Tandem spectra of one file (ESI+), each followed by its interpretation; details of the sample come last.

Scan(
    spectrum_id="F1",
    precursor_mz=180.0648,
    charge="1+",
    data=[(56.965,97),(79.055,24,"C6H7+"),(97.992,18),(106.065,37,"C7H8N+ loss of C2H2O3"),(107.049,16,"C7H7O+ loss of C2H3NO2"),(116.002,19),(134.060,60,"C8H8NO+ loss of CH2O2"),(144.044,11,"C9H6NO+ loss of 2 H2O"),(162.055,100,"C9H8NO2+ loss of H2O"),(180.065,86,"C9H10NO3+ (precursor)")]
)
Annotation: Composition C9H10NO3+; not identified further. May be an in-source fragment. Estimated probability 0.99. tR 6.0 min.

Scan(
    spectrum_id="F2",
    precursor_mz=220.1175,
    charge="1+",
    data=[(67.055,11,"C5H7+"),(70.029,16,"C3H4NO+"),(72.045,12,"C3H6NO+"),(90.055,100,"C3H8NO2+"),(98.024,18,"C4H4NO2+"),(116.035,19,"C4H6NO3+"),(124.076,18,"C7H10NO+ loss of C2H8O4"),(184.097,23,"C9H14NO3+ loss of 2 H2O"),(202.107,34,"C9H16NO4+ loss of H2O"),(220.118,26,"C9H18NO5+ (precursor)")]
)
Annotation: Ion C9H18NO5+, likely [M+H]+ of C9H17NO5; structure open. Estimated probability 0.98. tR 6.1 min.
Chance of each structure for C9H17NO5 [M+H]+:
- pantothenic acid, CC(C)(CO)C(O)C(=O)NCCC(=O)O, p=0.43
- none of these, p=0.57

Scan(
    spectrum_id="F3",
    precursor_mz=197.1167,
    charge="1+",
    data=[(67.055,41,"C5H7+"),(91.055,52,"C7H7+"),(95.050,41,"C6H7O+"),(105.070,57,"C8H9+ loss of C3H8O3"),(107.086,53,"C8H11+ loss of C3H6O3"),(133.101,72,"C10H13+ loss of CH2O2 + H2O"),(135.117,42,"C10H15+ loss of CH2O3"),(151.039,43),(179.107,100,"C11H15O2+ loss of H2O"),(197.117,100,"C11H17O3+ (precursor)")]
)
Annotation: Composition C11H17O3+; not identified further. Estimated probability 1.00. tR 6.2 min.

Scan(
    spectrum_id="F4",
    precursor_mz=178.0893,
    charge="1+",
    data=[(56.050,12,"C3H6N+"),(67.055,8,"C5H7+"),(84.081,100,"C5H10N+ loss of C2H6O2S"),(91.055,32,"C7H7+ loss of H9NO2S"),(107.049,11),(119.049,14),(132.045,15),(132.084,15,"C6H14NS+ loss of CH2O2"),(134.060,42),(161.063,21,"C7H13O2S+ loss of NH3")]
)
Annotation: Ion C7H16NO2S+, likely [M+H]+ of C7H15NO2S; structure open. Estimated probability 0.99. tR 6.2 min.
Chance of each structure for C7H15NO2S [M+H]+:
- Dihomomethionine, CSCCCCC(N)C(=O)O, p=0.20
- none of these, p=0.80

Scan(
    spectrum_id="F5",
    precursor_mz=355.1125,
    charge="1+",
    data=[(69.034,24,"C4H5O+"),(71.050,9,"C4H7O+"),(81.034,26,"C5H5O+"),(99.045,9,"C5H7O2+"),(130.029,11),(157.040,10,"C9H5N2O+"),(177.066,9,"C9H9N2O2+"),(203.045,24,"C10H7N2O3+"),(221.056,100,"C10H9N2O4+"),(337.103,16,"C15H17N2O7+ loss of H2O")]
)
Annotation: Best ion formula, uncertain: C15H19N2O8+. Estimated probability 0.52. tR 6.4 min.

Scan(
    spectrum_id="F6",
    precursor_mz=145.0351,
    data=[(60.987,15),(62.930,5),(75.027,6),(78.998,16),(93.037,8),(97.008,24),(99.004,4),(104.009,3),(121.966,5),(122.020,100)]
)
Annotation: No confident match or formula. tR 6.6 min.

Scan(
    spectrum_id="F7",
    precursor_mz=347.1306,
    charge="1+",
    data=[(85.029,5,"C4H5O2+"),(167.068,5,"C7H12NaO3+"),(185.042,9,"C6H10NaO5+"),(185.079,44,"C7H14NaO4+"),(203.053,19,"C6H12NaO6+"),(218.169,8),(248.804,3),(285.131,11,"C12H22NaO6+ loss of CH2O3"),(301.126,55,"C12H22NaO7+ loss of CH2O2"),(347.131,100,"C13H24NaO9+ (precursor)")]
)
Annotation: Ion C13H24NaO9+, likely [M+Na]+ of C13H24O9; structure open. Estimated probability 0.95. tR 6.6 min.
Chance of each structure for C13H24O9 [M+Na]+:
- O=C(O)C(O)CCCCCOC1OC(CO)C(O)C(O)C1O (in silico), p=0.11
- none of these, p=0.89

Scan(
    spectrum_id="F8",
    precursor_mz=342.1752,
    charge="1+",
    data=[(57.034,7,"C3H5O+"),(69.034,5,"C4H5O+"),(81.071,6,"C6H9+"),(85.029,19,"C4H5O2+"),(97.029,8,"C5H5O2+"),(99.081,15,"C6H11O+"),(117.091,100,"C6H13O2+"),(127.076,4,"C7H11O2+"),(163.097,3),(218.084,2)]
)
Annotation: Ion C13H28NO9+, likely [M+NH4]+ of C13H24O9; structure open. Estimated probability 0.99. tR 6.6 min.

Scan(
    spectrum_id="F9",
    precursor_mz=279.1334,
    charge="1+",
    data=[(72.081,23,"C4H10N+"),(89.039,14,"C7H5+"),(89.108,9,"C4H13N2+"),(117.034,13,"C8H5O+"),(145.028,6,"C9H5O2+"),(149.024,7),(163.039,5,"C9H7O3+"),(173.023,7),(191.034,100,"C10H7O4+ loss of C4H12N2"),(262.107,8,"C14H16NO4+ loss of NH3")]
)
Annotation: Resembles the [M+H]+ spectrum of Caffeoyl putrescin (NCCCCNC(=O)C=Cc1ccc(O)c(O)c1, m/z 251.1390); the precursor differs by +CO. Formula C14H18N2O4, [M+H]+. The scaffold is a hypothesis. tR 6.9 min.

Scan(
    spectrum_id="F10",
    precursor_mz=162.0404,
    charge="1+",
    data=[(55.055,94,"C4H7+"),(61.011,11,"C2H5S+"),(80.983,28,"CH5S2+ loss of C5H7N"),(81.001,18),(82.066,100,"C5H8N+ loss of CH4S2"),(87.027,30,"C4H7S+ loss of C2H5NS"),(103.058,10,"C5H11S+ loss of CHNS"),(114.037,16,"C5H8NS+ loss of CH4S"),(116.017,14),(162.041,39,"C6H12NS2+ (precursor)")]
)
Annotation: Ion C6H12NS2+, likely [M+H]+ of C6H11NS2; structure open. Estimated probability 0.96. tR 6.9 min.
Chance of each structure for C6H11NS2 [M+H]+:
- 5-(methyldisulfanyl)pentanenitrile, CSSCCCCC#N, p=0.17
- 4-(Methylthio)butyl thiocyanate, CSCCCCSC#N, p=0.03
- none of these, p=0.80

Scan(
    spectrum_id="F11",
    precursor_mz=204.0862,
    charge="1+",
    data=[(55.055,21,"C4H7+"),(56.965,28),(72.081,71,"C4H10N+"),(81.034,15,"C5H5O+"),(98.060,18,"C5H8NO+"),(98.976,16),(128.986,13),(137.023,57,"C7H5O3+ loss of CH9NO2"),(140.071,38,"C7H10NO2+ loss of CH2O2 + H2O"),(158.081,100,"C7H12NO3+ loss of CH2O2")]
)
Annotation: Ion C8H14NO5+, likely [M+H]+ of C8H13NO5; structure open. Estimated probability 0.92. tR 7.1 min.
Chance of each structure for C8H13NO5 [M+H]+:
- 2-[(2-carboxyacetyl)amino]-3-methylbutanoic acid, CC(C)C(NC(=O)CC(=O)O)C(=O)O, p=0.21
- none of these, p=0.79

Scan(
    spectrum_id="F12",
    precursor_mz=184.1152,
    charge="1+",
    data=[(61.011,70,"C2H5S+"),(67.055,13,"C5H7+"),(91.055,14,"C7H7+ loss of C3H11NS"),(93.070,8,"C7H9+ loss of C3H9NS"),(94.066,7,"C6H8N+ loss of C4H10S"),(95.086,15,"C7H11+ loss of C3H7NS"),(108.081,13,"C7H10N+ loss of C3H8S"),(134.096,100,"C9H12N+ loss of CH6S"),(136.112,34,"C9H14N+ loss of CH4S"),(184.115,59,"C10H18NS+ (precursor)")]
)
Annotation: Composition C10H18NS+; not identified further. Estimated probability 0.94. tR 7.1 min.

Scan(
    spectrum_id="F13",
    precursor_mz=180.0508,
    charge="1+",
    data=[(55.055,18,"C4H7+"),(56.965,72),(61.011,8,"C2H5S+"),(71.991,85,"C2H2NS+"),(82.066,8,"C5H8N+ loss of CH6OS2"),(87.027,27,"C4H7S+ loss of C2H7NOS"),(97.992,14),(116.002,10),(120.081,8),(132.048,100,"C5H10NOS+ loss of CH4S")]
)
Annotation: Ion C6H14NOS2+, likely [M+H]+ of C6H13NOS2; structure open. Estimated probability 0.95. tR 7.1 min.
Chance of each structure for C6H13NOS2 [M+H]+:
- N-hydroxy-5-methylsulfanylpentanethioamide, CSCCCCC(=S)NO, p=0.08
- CSSCCCCC=NO (in silico), p=0.04
- none of these, p=0.88

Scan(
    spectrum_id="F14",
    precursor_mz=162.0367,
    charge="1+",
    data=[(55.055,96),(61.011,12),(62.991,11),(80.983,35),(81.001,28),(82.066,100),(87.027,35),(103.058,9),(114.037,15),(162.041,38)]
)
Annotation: Formula only (level 4): ion C9H8NS+; adduct uncertain. tR 7.1 min.

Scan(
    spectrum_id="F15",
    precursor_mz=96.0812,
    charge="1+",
    data=[(53.039,4,"C4H5+ loss of C2H5N"),(55.055,4,"C4H7+ loss of C2H3N"),(57.042,2),(68.050,7,"C4H6N+ loss of C2H4"),(69.070,9,"C5H9+ loss of HCN"),(77.950,2),(79.055,13,"C6H7+ loss of NH3"),(80.050,2,"C5H6N+ loss of CH4"),(81.058,12),(96.081,100,"C6H10N+ (precursor)")]
)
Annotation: Composition C6H10N+; not identified further. Estimated probability 1.00. tR 7.1 min.

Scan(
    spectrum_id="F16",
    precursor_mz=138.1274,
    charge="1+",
    data=[(55.055,8,"C4H7+ loss of C5H9N"),(55.935,95),(67.055,14,"C5H7+ loss of C4H9N"),(79.055,15,"C6H7+ loss of C3H9N"),(82.066,22,"C5H8N+ loss of C4H8"),(93.070,13,"C7H9+ loss of C2H7N"),(96.081,100,"C6H10N+ loss of C3H6"),(114.972,7),(128.951,36),(138.128,85,"C9H16N+ (precursor)")]
)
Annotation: Composition C9H16N+; not identified further. May be an in-source fragment. Estimated probability 0.98. tR 7.1 min.

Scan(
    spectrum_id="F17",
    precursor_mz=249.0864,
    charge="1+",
    data=[(88.040,16,"C3H6NO2+"),(106.065,20,"C7H8N+"),(132.044,17,"C8H6NO+"),(134.060,100,"C8H8NO+"),(146.060,61,"C9H8NO+"),(158.060,16,"C10H8NO+ loss of C2H5NO3"),(162.055,87,"C9H8NO2+ loss of C3H5NO2"),(175.087,32,"C10H11N2O+ loss of C2H2O3"),(221.092,16,"C11H13N2O3+ loss of CO"),(249.087,64,"C12H13N2O4+ (precursor)")]
)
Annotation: Ion C12H13N2O4+, likely [M+H]+ of C12H12N2O4; structure open. Estimated probability 0.83. tR 7.2 min.

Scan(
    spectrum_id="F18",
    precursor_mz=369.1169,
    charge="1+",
    data=[(65.039,9,"C5H5+"),(69.034,7,"C4H5O+"),(91.055,62,"C7H7+"),(119.049,50,"C8H7O+"),(147.044,38,"C9H7O2+"),(175.039,51,"C10H7O3+"),(207.065,100,"C11H11O4+"),(217.892,10),(305.044,11),(323.055,6)]
)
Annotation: Composition C17H21O9+; not identified further. Estimated probability 1.00. tR 7.2 min.
Chance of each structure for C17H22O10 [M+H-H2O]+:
- COc1cc(C=CC(=O)OC2C(O)C(O)OC(CO)C2O)cc(OC)c1O, p=0.06
- Sinapoylhexoside, COc1cc(C=CC(=O)OC2OC(CO)C(O)C(O)C2O)cc(OC)c1O, p=0.05
- COc1cc(C=CC(=O)OCC2OC(O)C(O)C(O)C2O)cc(OC)c1O, p=0.04
- none of these, p=0.85

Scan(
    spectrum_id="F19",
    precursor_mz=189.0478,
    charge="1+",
    data=[(71.991,15,"C2H2NS+"),(118.065,40,"C8H8N+ loss of C2HNS"),(130.065,71,"C9H8N+ loss of CHNS"),(138.034,17),(149.029,35,"C8H7NS+•"),(155.060,45,"C10H7N2+ loss of H2S"),(156.068,100,"C10H8N2+•"),(162.037,78,"C9H8NS+ loss of HCN"),(166.029,16),(189.048,83,"C10H9N2S+ (precursor)")]
)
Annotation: Ion C10H9N2S+, likely [M+H]+ of C10H8N2S; structure open. Estimated probability 0.90. tR 7.4 min.

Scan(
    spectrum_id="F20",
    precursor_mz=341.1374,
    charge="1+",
    data=[(122.036,25,"C7H6O2+•"),(137.060,100,"C8H9O2+"),(187.075,31,"C12H11O2+"),(203.085,27,"C16H11+"),(219.080,26,"C16H11O+"),(227.070,21,"C14H11O3+"),(248.083,32,"C17H12O2+•"),(271.096,22),(291.102,61,"C19H15O3+ loss of CH6O2"),(323.127,21)]
)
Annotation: Composition C20H21O5+; not identified further. Estimated probability 1.00. tR 7.4 min.

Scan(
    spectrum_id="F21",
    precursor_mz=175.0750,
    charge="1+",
    data=[(69.071,20),(91.055,14,"C7H7+ loss of C4H4O2"),(115.054,70,"C9H7+ loss of C2H4O2"),(119.086,17,"C9H11+ loss of C2O2"),(130.065,16),(131.069,62),(132.057,16,"C9H8O+•"),(133.101,12),(160.052,63,"C10H8O2+•"),(175.075,100,"C11H11O2+ (precursor)")]
)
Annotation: Composition C11H11O2+; not identified further. Estimated probability 1.00. tR 7.4 min.

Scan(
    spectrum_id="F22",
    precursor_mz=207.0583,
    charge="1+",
    data=[(71.991,11,"C2H2NS+"),(91.055,27,"C7H7+"),(103.055,6,"C8H7+"),(117.058,10),(119.049,19,"C8H7O+ loss of C2H4N2S"),(130.065,100,"C9H8N+ loss of CH3NOS"),(147.044,14),(173.029,17,"C10H7NS+•"),(174.037,18),(175.039,20)]
)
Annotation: Composition C10H11N2OS+; not identified further. Estimated probability 1.00. tR 7.5 min.

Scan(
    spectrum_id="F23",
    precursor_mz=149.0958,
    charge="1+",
    data=[(65.039,30,"C5H5+ loss of C5H8O"),(91.055,54,"C7H7+ loss of C3H6O"),(93.070,17,"C7H9+ loss of C3H4O"),(105.070,35,"C8H9+ loss of C2H4O"),(116.062,20,"C9H8+•"),(121.029,20),(121.065,20,"C8H9O+ loss of C2H4"),(121.101,31,"C9H13+ loss of CO"),(131.086,17,"C10H11+ loss of H2O"),(149.096,100,"C10H13O+ (precursor)")]
)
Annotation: Composition C10H13O+; not identified further. Estimated probability 1.00. tR 7.6 min.

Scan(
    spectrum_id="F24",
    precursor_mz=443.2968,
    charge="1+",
    data=[(69.070,14,"C5H9+"),(70.066,25,"C4H8N+"),(86.097,100,"C5H12N+"),(116.071,6,"C5H10NO2+"),(128.107,8,"C7H14NO+"),(156.113,8,"C7H14N3O+"),(158.092,6,"C6H12N3O2+"),(175.119,25,"C6H15N4O2+"),(271.176,17,"C12H23N4O3+"),(443.297,42,"C20H39N6O5+ (precursor)")]
)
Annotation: Ion C20H39N6O5+, likely [M+H]+ of C20H38N6O5; structure open. Estimated probability 0.99. tR 7.7 min.
Chance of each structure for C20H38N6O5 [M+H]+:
- Leupeptin acid, CC(=O)NC(CC(C)C)C(=O)NC(CC(C)C)C(=O)NC(CCCN=C(N)N)C(=O)O, p=0.30
- none of these, p=0.70

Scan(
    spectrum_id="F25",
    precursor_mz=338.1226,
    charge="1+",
    data=[(117.058,12,"C8H7N+•"),(130.065,27,"C9H8N+"),(132.081,15,"C9H10N+"),(145.052,20,"C9H7NO+•"),(147.068,8),(148.076,20,"C9H10NO+"),(160.076,100,"C10H10NO+"),(188.071,12,"C11H10NO2+"),(274.107,49,"C15H16NO4+ loss of CH2O2 + H2O"),(338.123,8,"C16H20NO7+ (precursor)")]
)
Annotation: Ion C16H20NO7+, likely [M+H]+ of C16H19NO7; structure open. Estimated probability 0.95. tR 7.7 min.
Chance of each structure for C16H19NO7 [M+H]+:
- COc1cccc2[nH]cc(CC3(O)C(=O)OC(C(O)CO)C3O)c12, p=0.30
- COc1cccc2c1c(CC(=O)O)cn2C1OC(CO)C(O)C1O (in silico), p=0.03
- none of these, p=0.67

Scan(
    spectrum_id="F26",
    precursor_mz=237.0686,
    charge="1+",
    data=[(117.058,10,"C8H7N+•"),(130.065,29,"C9H8N+"),(132.045,32,"C8H6NO+"),(132.081,10,"C9H10N+"),(145.052,11,"C9H7NO+•"),(147.068,24,"C9H9NO+•"),(148.076,9,"C9H10NO+ loss of C2H3NOS"),(160.076,100,"C10H10NO+ loss of CH3NOS"),(188.016,8,"C10H6NOS+ loss of CH7NO"),(204.048,13)]
)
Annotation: Ion C11H13N2O2S+, likely [M+H]+ of C11H12N2O2S; structure open. Estimated probability 0.99. tR 7.9 min.

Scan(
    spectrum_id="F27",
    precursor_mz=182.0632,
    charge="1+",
    data=[(65.039,4),(79.055,9,"C6H7+"),(91.055,100,"C7H7+ loss of C2H5NOS"),(95.050,7,"C6H7O+ loss of C3H5NS"),(103.055,43,"C8H7+ loss of CH5NOS"),(105.070,49,"C8H9+ loss of CH3NOS"),(115.055,8,"C9H7+ loss of H5NOS"),(130.065,52,"C9H8N+ loss of H4OS"),(149.042,5),(182.064,6,"C9H12NOS+ (precursor)")]
)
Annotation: Ion C9H12NOS+, likely [M+H]+ of C9H11NOS; structure open. Estimated probability 0.99. tR 7.9 min.
Chance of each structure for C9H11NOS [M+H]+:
- N-hydroxy-3-phenylpropanethioamide, ONC(=S)CCc1ccccc1, p=0.31
- none of these, p=0.69

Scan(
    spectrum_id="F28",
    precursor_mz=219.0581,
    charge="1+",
    data=[(129.070,40,"C10H9+ loss of CH2N2OS"),(141.070,33,"C11H9+ loss of H2N2OS"),(147.068,36,"C9H9NO+•"),(160.076,100,"C10H10NO+ loss of CHNS"),(164.016,26,"C8H6NOS+ loss of C3H5N"),(171.055,99,"C10H7N2O+ loss of CH4S"),(174.068,62),(186.079,97,"C11H10N2O+•"),(189.091,56),(219.059,78,"C11H11N2OS+ (precursor)")]
)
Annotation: Ion C11H11N2OS+, likely [M+H]+ of C11H10N2OS; structure open. Estimated probability 0.77. tR 8.0 min.

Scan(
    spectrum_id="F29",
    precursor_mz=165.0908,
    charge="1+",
    data=[(79.055,13,"C6H7+ loss of C4H6O2"),(100.025,30),(101.026,69),(105.070,100,"C8H9+ loss of C2H4O2"),(119.019,12),(119.036,24),(121.065,68,"C8H9O+ loss of C2H4O"),(142.025,39),(147.080,53,"C10H11O+ loss of H2O"),(165.091,72,"C10H13O2+ (precursor)")]
)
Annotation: Composition C10H13O2+; not identified further. May be an in-source fragment. Estimated probability 1.00. tR 8.0 min.

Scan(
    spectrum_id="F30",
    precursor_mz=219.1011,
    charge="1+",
    data=[(129.070,59,"C10H9+ loss of C3H6O3"),(141.070,52,"C11H9+ loss of C2H6O3"),(158.073,40,"C11H10O+•"),(160.076,35),(171.055,36),(174.068,92,"C11H10O2+•"),(186.079,35),(189.091,100,"C12H13O2+ loss of CH2O"),(201.091,43,"C13H13O2+ loss of H2O"),(219.102,90,"C13H15O3+ (precursor)")]
)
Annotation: Composition C13H15O3+; not identified further. Estimated probability 1.00. tR 8.0 min.

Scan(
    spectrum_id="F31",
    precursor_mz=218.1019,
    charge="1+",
    data=[(69.071,56,"C5H9+"),(74.024,4,"C2H4NO2+"),(84.081,5,"C5H10N+"),(86.097,35,"C5H12N+"),(87.008,7,"C3H3O3+"),(104.035,45,"C3H6NO3+"),(112.076,9,"C6H10NO+"),(116.034,9,"C4H6NO3+"),(154.086,13,"C8H12NO2+ loss of CH2O2 + H2O"),(172.097,100,"C8H14NO3+ loss of CH2O2")]
)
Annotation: Ion C9H16NO5+, likely [M+H]+ of C9H15NO5; structure open. Estimated probability 1.00. tR 8.0 min.
Chance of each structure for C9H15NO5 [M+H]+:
- 2-[(2-carboxyacetyl)amino]-3-methylpentanoic acid, CCC(C)C(NC(=O)CC(=O)O)C(=O)O (in silico), p=0.19
- none of these, p=0.81

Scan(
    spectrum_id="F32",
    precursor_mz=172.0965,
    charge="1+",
    data=[(69.071,100,"C5H9+"),(71.930,11),(84.081,13,"C5H10N+ loss of C3H4O3"),(86.097,51,"C5H12N+ loss of C3H2O3"),(104.035,70,"C3H6NO3+ loss of C5H8"),(112.076,17,"C6H10NO+ loss of C2H4O2"),(116.034,16,"C4H6NO3+ loss of C4H8"),(148.977,19),(154.086,15,"C8H12NO2+ loss of H2O"),(172.097,74,"C8H14NO3+ (precursor)")]
)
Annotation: Composition C8H14NO3+; not identified further. May be an in-source fragment. Estimated probability 0.99. tR 8.0 min.

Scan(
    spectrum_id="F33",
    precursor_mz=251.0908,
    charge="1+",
    data=[(78.047,5),(89.039,77,"C7H5+"),(117.034,88,"C8H5O+"),(130.065,6),(134.036,15,"C8H6O2+•"),(135.044,5,"C8H7O2+"),(145.028,82,"C9H5O2+"),(149.060,19,"C9H9O2+"),(162.031,16,"C9H6O3+•"),(177.055,100,"C10H9O3+ loss of C3H6O2")]
)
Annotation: Ion C13H15O5+, likely [M+H]+ of C13H14O5; structure open. Estimated probability 0.86. tR 8.1 min.
Chance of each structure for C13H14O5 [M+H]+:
- COC(=O)C=Cc1ccc(OC(C)=O)c(OC)c1, p=0.06
- 2-oxopropyl 3-(4-hydroxy-3-methoxyphenyl)prop-2-enoate, COc1cc(C=CC(=O)OCC(C)=O)ccc1O, p=0.04
- COc1cc(C=CC(=O)OCC2CO2)ccc1O, p=0.04
- none of these, p=0.86

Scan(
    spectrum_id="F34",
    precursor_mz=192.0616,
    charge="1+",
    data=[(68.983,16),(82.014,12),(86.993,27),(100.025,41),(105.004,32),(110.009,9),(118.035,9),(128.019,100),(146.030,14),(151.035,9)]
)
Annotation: No annotation. tR 8.1 min.

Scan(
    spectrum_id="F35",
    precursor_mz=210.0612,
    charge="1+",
    data=[(55.055,22,"C4H7+"),(71.991,44,"C2H2NS+"),(104.017,8,"C3H6NOS+"),(114.037,100,"C5H8NS+ loss of C2H8O2S"),(119.053,10,"C5H11OS+ loss of C2H5NOS"),(146.030,4),(146.063,64,"C6H12NOS+ loss of CH4OS"),(176.981,14),(178.035,27,"C6H12NOS2+ loss of CH4O"),(186.965,8)]
)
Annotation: Ion C7H16NO2S2+, likely [M+H]+ of C7H15NO2S2; structure open. Estimated probability 0.93. tR 8.1 min.

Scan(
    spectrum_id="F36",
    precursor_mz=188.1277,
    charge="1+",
    data=[(55.055,47,"C4H7+"),(79.055,34,"C6H7+"),(83.086,33,"C6H11+"),(97.102,30,"C7H13+ loss of C2H5NO3"),(107.086,31,"C8H11+ loss of CH7NO3"),(124.112,19,"C8H14N+ loss of CH2O2 + H2O"),(125.096,34,"C8H13O+ loss of CH5NO2"),(142.123,18,"C8H16NO+ loss of CH2O2"),(153.091,18,"C9H13O2+ loss of H2O + NH3"),(170.118,100,"C9H16NO2+ loss of H2O")]
)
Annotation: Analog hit: Azelaic acid | O=C(O)CCCCCCCC(=O)O | [M+H]+ | delta -0.9840 | +HN -O. Formula C9H17NO3, [M+H]+. The scaffold is a hypothesis. tR 8.1 min.

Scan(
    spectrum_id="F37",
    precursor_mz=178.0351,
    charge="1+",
    data=[(55.055,30,"C4H7+"),(58.066,12,"C3H8N+"),(65.006,2),(71.991,100,"C2H2NS+"),(88.022,3),(91.055,49),(114.038,90,"C5H8NS+ loss of CH4OS"),(119.049,21),(119.053,12,"C5H11OS+ loss of CHNS"),(178.036,2,"C6H12NOS2+ (precursor)")]
)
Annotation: Composition C6H12NOS2+; not identified further. Estimated probability 1.00. Co-elutes with F35, which gives this ion as a fragment: possibly formed in the source. tR 8.2 min.

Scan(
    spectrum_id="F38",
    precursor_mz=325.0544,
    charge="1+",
    data=[(75.027,17),(89.039,10,"C7H5+"),(92.026,37,"C6H4O+•"),(93.037,45),(120.021,91,"C7H4O2+•"),(121.029,5,"C7H5O2+"),(135.044,46,"C8H7O2+"),(163.039,100,"C9H7O3+"),(181.050,8,"C9H9O4+"),(209.044,9,"C10H9O5+")]
)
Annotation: Ion C14H13O9+, likely [M+H]+ of C14H12O9; structure open. Estimated probability 0.77. tR 8.2 min.

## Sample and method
Source: Arabidopsis thaliana
Instrument: Q Exactive
Run details: material: leaves; extract: methanol-water (1:1); genotype: sulfotransferase 2a mutant; method: C18 reverse phase, positive ESI, Q Exactive; time: 1 h after wounding; treatment: wounding; setting: ambient light
Data set: Athaliana WT mutant 0-6h positive mode
MassIVE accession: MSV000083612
